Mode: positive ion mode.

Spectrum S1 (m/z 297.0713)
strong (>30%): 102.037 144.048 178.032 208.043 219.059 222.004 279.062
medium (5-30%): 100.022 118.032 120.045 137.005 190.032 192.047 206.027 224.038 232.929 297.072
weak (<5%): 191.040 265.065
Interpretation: Likely formula C13H16N2O2S2 ([M+H]+, ion C13H17N2O2S2+). RT 3.0 min.
Peak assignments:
297.072 C13H17N2O2S2+ (precursor)
279.062 C13H15N2OS2+ loss of H2O
222.004 C10H8NOS2+ loss of C3H9NO
219.059 C11H11N2OS+ loss of C2H6OS
208.043 C10H10NO2S+ loss of C3H7NS
206.027 C10H8NO2S+ loss of C3H9NS
192.047 C10H10NOS+ loss of C3H7NOS
190.032 C10H8NOS+ loss of C3H9NOS
178.032 C9H8NOS+ loss of C4H9NOS
144.048 C6H10NOS+ loss of C7H7NOS
137.005 C7H5OS+ loss of C6H12N2OS
120.045 C7H6NO+ loss of C6H11NOS2
118.032 C4H8NOS+ loss of C9H9NOS
102.037 C4H8NS+ loss of C9H9NO2S
100.022 C4H6NS+ loss of C9H11NO2S

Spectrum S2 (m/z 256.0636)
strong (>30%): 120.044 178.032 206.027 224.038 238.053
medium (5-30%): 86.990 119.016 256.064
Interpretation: Likely formula C11H13NO4S ([M+H]+, ion C11H14NO4S+). RT 3.0 min.
Peak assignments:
256.064 C11H14NO4S+ (precursor)
238.053 C11H12NO3S+ loss of H2O
224.038 C10H10NO3S+ loss of CH4O
206.027 C10H8NO2S+ loss of CH6O2
178.032 C9H8NOS+ loss of C2H6O3
120.044 C7H6NO+ loss of C4H8O3S
119.016 C4H7O2S+ loss of C7H7NO2
86.990 C3H3OS+ loss of C8H11NO3

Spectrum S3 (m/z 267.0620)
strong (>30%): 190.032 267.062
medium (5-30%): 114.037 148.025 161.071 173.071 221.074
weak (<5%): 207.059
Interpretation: Likely formula C12H14N2OS2 ([M+H]+, ion C12H15N2OS2+). RT 2.9 min.
Candidates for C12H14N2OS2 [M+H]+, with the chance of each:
Oc1ccccc1C1=NC(C2NCCS2)CS1 (in silico) (0.15)
not listed (0.85)
Peak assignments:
267.062 C12H15N2OS2+ (precursor)
221.074 C11H13N2OS+ loss of CH2S
207.059 C10H11N2OS+ loss of C2H4S
190.032 C10H8NOS+ loss of C2H7NS
173.071 C10H9N2O+ loss of C2H6S2
161.071 C9H9N2O+ loss of C3H6S2
148.025 C5H10NS2+ loss of C7H5NO
114.037 C5H8NS+ loss of C7H7NOS

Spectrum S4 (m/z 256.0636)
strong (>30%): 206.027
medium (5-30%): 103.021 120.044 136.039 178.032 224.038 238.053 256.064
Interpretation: Likely formula C11H13NO4S ([M+H]+, ion C11H14NO4S+). RT 3.1 min.
Peak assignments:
256.064 C11H14NO4S+ (precursor)
238.053 C11H12NO3S+ loss of H2O
224.038 C10H10NO3S+ loss of CH4O
206.027 C10H8NO2S+ loss of CH6O2
178.032 C9H8NOS+ loss of C2H6O3
136.039 C7H6NO2+ loss of C4H8O2S
120.044 C7H6NO+ loss of C4H8O3S
103.021 C4H7OS+ loss of C7H7NO3

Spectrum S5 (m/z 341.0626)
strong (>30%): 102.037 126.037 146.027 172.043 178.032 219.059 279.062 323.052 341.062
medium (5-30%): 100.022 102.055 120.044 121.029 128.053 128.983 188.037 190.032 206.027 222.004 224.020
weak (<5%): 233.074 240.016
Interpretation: Likely formula C14H16N2O4S2 ([M+H]+, ion C14H17N2O4S2+). Class: Carboxylic acids and derivatives. RT 3.4 min.
Peak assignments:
341.062 C14H17N2O4S2+ (precursor)
323.052 C14H15N2O3S2+ loss of H2O
279.062 C13H15N2OS2+ loss of CH2O3
240.016 C10H10NO2S2+ loss of C4H7NO2
233.074 C12H13N2OS+ loss of C2H4O3S
224.020 C10H10NOS2+ loss of C4H7NO3
222.004 C10H8NOS2+ loss of C4H9NO3
219.059 C11H11N2OS+ loss of C3H6O3S
206.027 C10H8NO2S+ loss of C4H9NO2S
190.032 C10H8NOS+ loss of C4H9NO3S
188.037 C7H10NO3S+ loss of C7H7NOS
178.032 C9H8NOS+ loss of C5H9NO3S
172.043 C7H10NO2S+ loss of C7H7NO2S
146.027 C5H8NO2S+ loss of C9H9NO2S
128.983 C5H5S2+
128.053 C6H10NS+
126.037 C6H8NS+
121.029 C7H5O2+
120.044 C7H6NO+
102.055 C4H8NO2+
102.037 C4H8NS+
100.022 C4H6NS+

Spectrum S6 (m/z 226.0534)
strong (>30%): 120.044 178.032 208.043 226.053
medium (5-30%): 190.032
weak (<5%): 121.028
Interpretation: Likely formula C10H11NO3S ([M+H]+, ion C10H12NO3S+). RT 3.0 min.
Candidates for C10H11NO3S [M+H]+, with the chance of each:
OCC1N=C(c2ccccc2O)SC1O (in silico) (0.05)
Oc1ccccc1C1=NC(C(O)O)CS1 (in silico) (0.04)
OCC1(O)CSC(c2ccccc2O)=N1 (in silico) (0.03)
not listed (0.88)
Peak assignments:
226.053 C10H12NO3S+ (precursor)
208.043 C10H10NO2S+ loss of H2O
190.032 C10H8NOS+ loss of 2 H2O
178.032 C9H8NOS+ loss of CH4O2
121.028 C7H5O2+ loss of C3H7NOS
120.044 C7H6NO+ loss of C3H6O2S

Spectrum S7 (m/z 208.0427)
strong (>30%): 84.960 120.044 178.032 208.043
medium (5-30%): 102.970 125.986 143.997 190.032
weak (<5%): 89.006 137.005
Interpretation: The ion is C10H10NO2S+. May be an in-source fragment. RT 3.0 min.
Peak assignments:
208.043 C10H10NO2S+ (precursor)
190.032 C10H8NOS+ loss of H2O
178.032 C9H8NOS+ loss of CH2O
137.005 C7H5OS+ loss of C3H5NO
120.044 C7H6NO+ loss of C3H4OS
89.006 C3H5OS+ loss of C7H5NO

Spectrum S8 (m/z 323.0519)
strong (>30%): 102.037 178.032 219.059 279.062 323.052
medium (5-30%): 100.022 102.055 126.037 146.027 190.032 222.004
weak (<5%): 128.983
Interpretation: The ion is C14H15N2O3S2+. RT 3.3 min.
Peak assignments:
323.052 C14H15N2O3S2+ (precursor)
279.062 C13H15N2OS2+ loss of CO2
222.004 C10H8NOS2+ loss of C4H7NO2
219.059 C11H11N2OS+ loss of C3H4O2S
190.032 C10H8NOS+ loss of C4H7NO2S
178.032 C9H8NOS+ loss of C5H7NO2S
146.027 C5H8NO2S+ loss of C9H7NOS
128.983 C5H5S2+ loss of C9H10N2O3
126.037 C6H8NS+ loss of C8H7NO3S
102.055 C4H8NO2+
102.037 C4H8NS+
100.022 C4H6NS+

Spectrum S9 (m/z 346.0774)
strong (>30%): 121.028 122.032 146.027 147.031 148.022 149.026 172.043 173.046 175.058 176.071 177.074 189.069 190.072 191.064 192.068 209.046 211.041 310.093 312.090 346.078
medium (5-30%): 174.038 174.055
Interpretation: Unknown. RT 3.1 min.

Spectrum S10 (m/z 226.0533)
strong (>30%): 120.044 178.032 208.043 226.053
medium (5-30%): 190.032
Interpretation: Likely formula C10H11NO3S ([M+H]+, ion C10H12NO3S+). RT 2.9 min.
Candidates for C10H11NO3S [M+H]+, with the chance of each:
OCC1N=C(c2ccccc2O)SC1O (in silico) (0.05)
Oc1ccccc1C1=NC(C(O)O)CS1 (in silico) (0.04)
OCC1(O)CSC(c2ccccc2O)=N1 (in silico) (0.03)
not listed (0.88)
Peak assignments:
226.053 C10H12NO3S+ (precursor)
208.043 C10H10NO2S+ loss of H2O
190.032 C10H8NOS+ loss of 2 H2O
178.032 C9H8NOS+ loss of CH4O2
120.044 C7H6NO+ loss of C3H6O2S

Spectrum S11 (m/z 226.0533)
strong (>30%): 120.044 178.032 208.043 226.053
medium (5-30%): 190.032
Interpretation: Likely formula C10H11NO3S ([M+H]+, ion C10H12NO3S+). RT 2.8 min.
Candidates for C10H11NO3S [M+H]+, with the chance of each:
OCC1N=C(c2ccccc2O)SC1O (in silico) (0.05)
Oc1ccccc1C1=NC(C(O)O)CS1 (in silico) (0.04)
OCC1(O)CSC(c2ccccc2O)=N1 (in silico) (0.03)
not listed (0.88)
Peak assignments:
226.053 C10H12NO3S+ (precursor)
208.043 C10H10NO2S+ loss of H2O
190.032 C10H8NOS+ loss of 2 H2O
178.032 C9H8NOS+ loss of CH4O2
120.044 C7H6NO+ loss of C3H6O2S

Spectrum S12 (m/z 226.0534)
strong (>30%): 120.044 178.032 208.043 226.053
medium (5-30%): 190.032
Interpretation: Likely formula C10H11NO3S ([M+H]+, ion C10H12NO3S+). RT 3.3 min.
Candidates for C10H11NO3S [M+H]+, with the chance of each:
OCC1N=C(c2ccccc2O)SC1O (in silico) (0.05)
Oc1ccccc1C1=NC(C(O)O)CS1 (in silico) (0.04)
OCC1(O)CSC(c2ccccc2O)=N1 (in silico) (0.03)
not listed (0.88)
Peak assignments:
226.053 C10H12NO3S+ (precursor)
208.043 C10H10NO2S+ loss of H2O
190.032 C10H8NOS+ loss of 2 H2O
178.032 C9H8NOS+ loss of CH4O2
120.044 C7H6NO+ loss of C3H6O2S

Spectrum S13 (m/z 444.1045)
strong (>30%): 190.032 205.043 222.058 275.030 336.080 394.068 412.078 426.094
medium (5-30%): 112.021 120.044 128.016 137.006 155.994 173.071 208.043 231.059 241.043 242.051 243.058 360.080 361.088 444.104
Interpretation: Likely formula C21H21N3O4S2 ([M+H]+, ion C21H22N3O4S2+). RT 3.5 min.
Peak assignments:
444.104 C21H22N3O4S2+ (precursor)
426.094 C21H20N3O3S2+ loss of H2O
412.078 C20H18N3O3S2+ loss of CH4O
394.068 C20H16N3O2S2+ loss of CH6O2
360.080 C20H14N3O2S+ loss of CH8O2S
336.080 C18H14N3O2S+ loss of C3H8O2S
275.030 C13H11N2OS2+ loss of C8H11NO3
243.058 C13H11N2OS+
241.043 C13H9N2OS+
231.059 C12H11N2OS+
222.058 C11H12NO2S+
208.043 C10H10NO2S+
205.043 C10H9N2OS+
190.032 C10H8NOS+
173.071 C10H9N2O+
155.994 C6H6NS2+
137.006 C7H5OS+
128.016 C5H6NOS+
120.044 C7H6NO+
112.021 C5H6NS+

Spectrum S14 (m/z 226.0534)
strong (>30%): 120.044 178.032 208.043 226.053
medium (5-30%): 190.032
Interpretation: Likely formula C10H11NO3S ([M+H]+, ion C10H12NO3S+). RT 3.1 min.
Candidates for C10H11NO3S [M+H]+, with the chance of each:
OCC1N=C(c2ccccc2O)SC1O (in silico) (0.05)
Oc1ccccc1C1=NC(C(O)O)CS1 (in silico) (0.04)
OCC1(O)CSC(c2ccccc2O)=N1 (in silico) (0.03)
not listed (0.88)
Peak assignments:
226.053 C10H12NO3S+ (precursor)
208.043 C10H10NO2S+ loss of H2O
190.032 C10H8NOS+ loss of 2 H2O
178.032 C9H8NOS+ loss of CH4O2
120.044 C7H6NO+ loss of C3H6O2S

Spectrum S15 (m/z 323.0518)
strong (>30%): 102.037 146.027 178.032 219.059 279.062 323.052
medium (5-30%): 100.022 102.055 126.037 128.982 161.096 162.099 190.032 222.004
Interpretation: The ion is C14H15N2O3S2+. RT 3.4 min.
Peak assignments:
323.052 C14H15N2O3S2+ (precursor)
279.062 C13H15N2OS2+ loss of CO2
222.004 C10H8NOS2+ loss of C4H7NO2
219.059 C11H11N2OS+ loss of C3H4O2S
190.032 C10H8NOS+ loss of C4H7NO2S
178.032 C9H8NOS+ loss of C5H7NO2S
161.096 C11H13O+ loss of C3H2N2O2S2
146.027 C5H8NO2S+ loss of C9H7NOS
128.982 C5H5S2+ loss of C9H10N2O3
126.037 C6H8NS+ loss of C8H7NO3S
102.055 C4H8NO2+
102.037 C4H8NS+
100.022 C4H6NS+

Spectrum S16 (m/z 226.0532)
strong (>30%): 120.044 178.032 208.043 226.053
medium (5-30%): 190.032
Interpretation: Likely formula C10H11NO3S ([M+H]+, ion C10H12NO3S+). RT 3.3 min.
Candidates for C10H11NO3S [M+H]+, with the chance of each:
OCC1N=C(c2ccccc2O)SC1O (in silico) (0.05)
Oc1ccccc1C1=NC(C(O)O)CS1 (in silico) (0.04)
OCC1(O)CSC(c2ccccc2O)=N1 (in silico) (0.03)
not listed (0.88)
Peak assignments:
226.053 C10H12NO3S+ (precursor)
208.043 C10H10NO2S+ loss of H2O
190.032 C10H8NOS+ loss of 2 H2O
178.032 C9H8NOS+ loss of CH4O2
120.044 C7H6NO+ loss of C3H6O2S

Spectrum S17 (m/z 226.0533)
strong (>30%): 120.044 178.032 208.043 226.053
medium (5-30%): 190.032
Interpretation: Likely formula C10H11NO3S ([M+H]+, ion C10H12NO3S+). RT 3.2 min.
Candidates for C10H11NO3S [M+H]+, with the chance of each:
OCC1N=C(c2ccccc2O)SC1O (in silico) (0.05)
Oc1ccccc1C1=NC(C(O)O)CS1 (in silico) (0.04)
OCC1(O)CSC(c2ccccc2O)=N1 (in silico) (0.03)
not listed (0.88)
Peak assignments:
226.053 C10H12NO3S+ (precursor)
208.043 C10H10NO2S+ loss of H2O
190.032 C10H8NOS+ loss of 2 H2O
178.032 C9H8NOS+ loss of CH4O2
120.044 C7H6NO+ loss of C3H6O2S

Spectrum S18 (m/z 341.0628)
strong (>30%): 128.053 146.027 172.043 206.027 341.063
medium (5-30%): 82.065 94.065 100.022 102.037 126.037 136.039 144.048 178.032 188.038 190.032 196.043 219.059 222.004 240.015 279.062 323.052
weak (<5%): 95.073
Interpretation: Likely formula C14H16N2O4S2 ([M+H]+, ion C14H17N2O4S2+). RT 3.3 min.
Peak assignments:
341.063 C14H17N2O4S2+ (precursor)
323.052 C14H15N2O3S2+ loss of H2O
279.062 C13H15N2OS2+ loss of CH2O3
240.015 C10H10NO2S2+ loss of C4H7NO2
222.004 C10H8NOS2+ loss of C4H9NO3
219.059 C11H11N2OS+ loss of C3H6O3S
206.027 C10H8NO2S+ loss of C4H9NO2S
196.043 C9H10NO2S+ loss of C5H7NO2S
190.032 C10H8NOS+ loss of C4H9NO3S
188.038 C7H10NO3S+ loss of C7H7NOS
178.032 C9H8NOS+ loss of C5H9NO3S
172.043 C7H10NO2S+ loss of C7H7NO2S
146.027 C5H8NO2S+ loss of C9H9NO2S
144.048 C6H10NOS+ loss of C8H7NO3S
136.039 C7H6NO2+
128.053 C6H10NS+
126.037 C6H8NS+
102.037 C4H8NS+
100.022 C4H6NS+
94.065 C6H8N+
82.065 C5H8N+

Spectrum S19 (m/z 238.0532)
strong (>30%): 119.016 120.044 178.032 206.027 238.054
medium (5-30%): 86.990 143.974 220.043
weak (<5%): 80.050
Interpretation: The ion is C11H12NO3S+. RT 3.0 min.
Peak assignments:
238.054 C11H12NO3S+ (precursor)
220.043 C11H10NO2S+ loss of H2O
206.027 C10H8NO2S+ loss of CH4O
178.032 C9H8NOS+ loss of C2H4O2
143.974 C4H2NO3S+ loss of C7H10
120.044 C7H6NO+ loss of C4H6O2S
119.016 C4H7O2S+ loss of C7H5NO
86.990 C3H3OS+ loss of C8H9NO2
80.050 C5H6N+ loss of C6H6O3S

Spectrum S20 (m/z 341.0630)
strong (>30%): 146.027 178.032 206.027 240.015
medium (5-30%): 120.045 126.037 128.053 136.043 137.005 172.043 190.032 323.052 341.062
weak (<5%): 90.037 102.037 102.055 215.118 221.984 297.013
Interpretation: Likely formula C14H16N2O4S2 ([M+H]+, ion C14H17N2O4S2+). Class: Carboxylic acids and derivatives. RT 2.9 min.
Peak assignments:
341.062 C14H17N2O4S2+ (precursor)
323.052 C14H15N2O3S2+ loss of H2O
240.015 C10H10NO2S2+ loss of C4H7NO2
215.118 C13H15N2O+ loss of CH2O3S2
206.027 C10H8NO2S+ loss of C4H9NO2S
190.032 C10H8NOS+ loss of C4H9NO3S
178.032 C9H8NOS+ loss of C5H9NO3S
172.043 C7H10NO2S+ loss of C7H7NO2S
146.027 C5H8NO2S+ loss of C9H9NO2S
137.005 C7H5OS+
136.043 C4H10NO2S+
128.053 C6H10NS+
126.037 C6H8NS+
120.045 C7H6NO+
102.055 C4H8NO2+
102.037 C4H8NS+
90.037 C3H8NS+

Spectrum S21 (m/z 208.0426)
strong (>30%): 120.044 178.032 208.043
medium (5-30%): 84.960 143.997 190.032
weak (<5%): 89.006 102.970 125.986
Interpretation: The ion is C10H10NO2S+. May be an in-source fragment. RT 2.9 min.
Peak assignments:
208.043 C10H10NO2S+ (precursor)
190.032 C10H8NOS+ loss of H2O
178.032 C9H8NOS+ loss of CH2O
120.044 C7H6NO+ loss of C3H4OS
89.006 C3H5OS+ loss of C7H5NO

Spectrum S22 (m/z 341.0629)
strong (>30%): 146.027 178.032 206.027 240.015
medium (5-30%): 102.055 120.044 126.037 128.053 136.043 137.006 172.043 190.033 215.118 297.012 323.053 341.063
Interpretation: Likely formula C14H16N2O4S2 ([M+H]+, ion C14H17N2O4S2+). RT 3.0 min.
Peak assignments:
341.063 C14H17N2O4S2+ (precursor)
323.053 C14H15N2O3S2+ loss of H2O
240.015 C10H10NO2S2+ loss of C4H7NO2
215.118 C13H15N2O+ loss of CH2O3S2
206.027 C10H8NO2S+ loss of C4H9NO2S
190.033 C10H8NOS+ loss of C4H9NO3S
178.032 C9H8NOS+ loss of C5H9NO3S
172.043 C7H10NO2S+ loss of C7H7NO2S
146.027 C5H8NO2S+ loss of C9H9NO2S
137.006 C7H5OS+
136.043 C4H10NO2S+
128.053 C6H10NS+
126.037 C6H8NS+
120.044 C7H6NO+
102.055 C4H8NO2+

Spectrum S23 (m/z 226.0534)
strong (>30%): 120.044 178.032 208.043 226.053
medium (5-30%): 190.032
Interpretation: Likely formula C10H11NO3S ([M+H]+, ion C10H12NO3S+). RT 3.4 min.
Candidates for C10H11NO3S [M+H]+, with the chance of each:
OCC1N=C(c2ccccc2O)SC1O (in silico) (0.05)
Oc1ccccc1C1=NC(C(O)O)CS1 (in silico) (0.04)
OCC1(O)CSC(c2ccccc2O)=N1 (in silico) (0.03)
not listed (0.88)
Peak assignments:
226.053 C10H12NO3S+ (precursor)
208.043 C10H10NO2S+ loss of H2O
190.032 C10H8NOS+ loss of 2 H2O
178.032 C9H8NOS+ loss of CH4O2
120.044 C7H6NO+ loss of C3H6O2S

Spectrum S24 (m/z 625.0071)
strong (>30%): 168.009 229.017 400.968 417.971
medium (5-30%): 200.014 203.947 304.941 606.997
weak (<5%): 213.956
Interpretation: Formula only (level 4): C16H19BrF2N4O15, [M+H]+. RT 2.8 min.
Peak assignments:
606.997 C16H18BrF2N4O14+ loss of H2O
229.017 C7H3F2N4O3+
203.947 C3H5BrF2NO2+
168.009 C7H3FNO3+

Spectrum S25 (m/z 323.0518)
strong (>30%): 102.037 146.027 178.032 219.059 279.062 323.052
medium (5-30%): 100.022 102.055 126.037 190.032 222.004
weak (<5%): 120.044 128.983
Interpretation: The ion is C14H15N2O3S2+. Class: Carboxylic acids and derivatives. RT 3.5 min.
Peak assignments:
323.052 C14H15N2O3S2+ (precursor)
279.062 C13H15N2OS2+ loss of CO2
222.004 C10H8NOS2+ loss of C4H7NO2
219.059 C11H11N2OS+ loss of C3H4O2S
190.032 C10H8NOS+ loss of C4H7NO2S
178.032 C9H8NOS+ loss of C5H7NO2S
146.027 C5H8NO2S+ loss of C9H7NOS
128.983 C5H5S2+ loss of C9H10N2O3
126.037 C6H8NS+ loss of C8H7NO3S
120.044 C7H6NO+
102.055 C4H8NO2+
102.037 C4H8NS+
100.022 C4H6NS+

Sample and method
Sample origin: Pseudomonas
MS platform: Q Exactive
Fraction: 7
Project: Fractions Pseudomonas
